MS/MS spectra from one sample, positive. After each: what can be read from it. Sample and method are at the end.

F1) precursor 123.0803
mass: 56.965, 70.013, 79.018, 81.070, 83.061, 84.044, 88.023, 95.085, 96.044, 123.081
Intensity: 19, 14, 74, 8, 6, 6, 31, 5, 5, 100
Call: Ion C8H11O+, likely [M+H]+ of C8H10O; structure open. Estimated probability 0.99. Eluted at 4.4 min.
Assigned peaks: m/z 123.081 C8H11O+ precursor; m/z 95.085 C7H11+ (CO lost); m/z 81.070 C6H9+ (C2H2O lost); m/z 79.018 C5H3O+ (C3H8 lost)

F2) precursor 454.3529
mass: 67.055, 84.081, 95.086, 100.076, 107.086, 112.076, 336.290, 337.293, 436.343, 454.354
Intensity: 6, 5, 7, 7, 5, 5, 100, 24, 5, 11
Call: Ion formula probably C26H48NO5+. Estimated probability 0.76. Eluted at 4.5 min.
Assigned peaks: m/z 454.354 C26H48NO5+ precursor; m/z 436.343 C26H46NO4+ (H2O lost); m/z 336.290 C21H38NO2+; m/z 112.076 C6H10NO+; m/z 107.086 C8H11+; m/z 100.076 C5H10NO+; m/z 95.086 C7H11+; m/z 84.081 C5H10N+; m/z 67.055 C5H7+

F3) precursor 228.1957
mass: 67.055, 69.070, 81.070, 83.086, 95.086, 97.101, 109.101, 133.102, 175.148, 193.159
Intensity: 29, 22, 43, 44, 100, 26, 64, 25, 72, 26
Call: Composition C13H26NO2+; not identified further. Class: Fatty Acyls. Estimated probability 1.00. Eluted at 4.3 min.
Assigned peaks: m/z 193.159 C13H21O+ (H2O + NH3 lost); m/z 175.148 C13H19+ (2 H2O + NH3 lost); m/z 133.102 C10H13+ (C3H13NO2 lost); m/z 109.101 C8H13+; m/z 97.101 C7H13+; m/z 95.086 C7H11+; m/z 83.086 C6H11+; m/z 81.070 C6H9+; m/z 69.070 C5H9+; m/z 67.055 C5H7+
